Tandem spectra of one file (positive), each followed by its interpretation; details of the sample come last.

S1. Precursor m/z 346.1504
{[85.0286, 999] C4H5O2+, [91.0392, 76] C3H7O3+, [97.0286, 296] C5H5O2+, [107.0492, 845] C7H7O+, [109.0284, 79] C6H5O2+, [127.0391, 317] C6H7O3+, [145.0497, 466] C6H9O4+, [149.0600, 394] C9H9O2+, [167.0705, 119] C9H11O3+, [173.0599, 51] C11H9O2+, [180.0871, 207] C6H14NO5+, [184.0976, 59] C9H14NO3+, [215.0705, 155] C13H11O3+, [233.0811, 77] C13H13O4+}
Interpretation: Composition C15H24NO8+; not identified further. (p = 1.00). Eluted at 1.6 min.

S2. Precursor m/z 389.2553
{[147.0441, 999] C9H7O2+, [155.1180, 138] C8H15N2O+, [172.1446, 44] C8H18N3O+, [216.1023, 246] C13H14NO2+, [226.1912, 83] C12H24N3O+, [243.2177, 43] C12H27N4O+, [244.0968, 278] C14H14NO3+, [300.1697, 48] C17H22N3O2+ (loss of C4H11NO), [301.1539, 154] C17H21N2O3+ (loss of C4H12N2), [318.1814, 143] C17H24N3O3+ (loss of C4H9N), [354.2180, 52] C21H28N3O2+ (loss of H2O + NH3), [371.2448, 45] C21H31N4O2+ (loss of H2O), [372.2285, 388] C21H30N3O3+ (loss of NH3), [389.2554, 721] C21H33N4O3+ (precursor)}
Interpretation: Tentative composition C21H33N4O3+. (p = 0.51). Eluted at 1.6 min.

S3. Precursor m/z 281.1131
{[134.0603, 64] C8H8NO+, [138.0552, 68] C7H8NO2+, [176.0705, 86] C10H10NO2+, [190.0867, 60] C11H12NO2+ (loss of C2H5NO3), [191.0707, 132] C11H11O3+ (loss of C2H6N2O2), [207.0886, 94], [208.0970, 263] C11H14NO3+ (loss of C2H3NO2), [218.0819, 67] C12H12NO3+ (loss of CH5NO2), [235.1082, 95] C12H15N2O3+ (loss of CH2O2), [235.1444, 165], [246.0761, 587] C13H12NO4+ (loss of H2O + NH3), [263.1020, 106] C13H15N2O4+ (loss of H2O), [264.0868, 999] C13H14NO5+ (loss of NH3), [281.1136, 925] C13H17N2O5+ (precursor)}
Interpretation: Likely formula C13H16N2O5 ([M+H]+, ion C13H17N2O5+). (p = 0.82). Eluted at 1.6 min.

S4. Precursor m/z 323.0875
{[88.0393, 63] C3H6NO2+, [102.0551, 490] C4H8NO2+, [110.0600, 58] C6H8NO+, [130.0498, 79] C5H8NO3+, [138.0554, 134] C7H8NO2+, [144.0806, 80] C10H10N+, [158.0811, 56], [166.0500, 979] C8H8NO3+, [231.0764, 55] C12H11N2O3+ (loss of C2H4O4), [277.0821, 56] C13H13N2O5+ (loss of CH2O2), [279.0967, 110] C13H15N2O5+ (loss of CO2), [323.0875, 999] C14H15N2O7+ (precursor)}
Interpretation: Tentative composition C14H15N2O7+. (p = 0.65). Eluted at 1.6 min.

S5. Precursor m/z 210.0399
{[96.0208, 28] C5H4O2+•, [111.0318, 26], [111.0440, 89] C6H7O2+ (loss of C3HNO3), [126.0551, 129] C6H8NO2+ (loss of C3O3), [139.0389, 14] C7H7O3+ (loss of C2HNO2), [150.0188, 120] C7H4NO3+ (loss of C2H4O2), [154.0499, 103] C7H8NO3+ (loss of C2O2), [164.0706, 16], [165.0422, 263] C8H7NO3+•, [166.0140, 31] C7H4NO4+ (loss of C2H4O), [167.0209, 80] C7H5NO4+•, [182.0448, 179] C8H8NO4+ (loss of CO), [193.0367, 79] C9H7NO4+•, [210.0399, 999] C9H8NO5+ (precursor)}
Interpretation: Composition C9H8NO5+; not identified further. (p = 1.00). Eluted at 1.6 min.

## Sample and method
Organism or sample type: Zea mays, Bacillus subtilis
Mass spectrometer: Q-Exactive
Preparation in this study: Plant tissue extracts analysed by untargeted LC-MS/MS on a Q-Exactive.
Material: sprout
Time: time point T4
Dataset: Corn Time Laps II
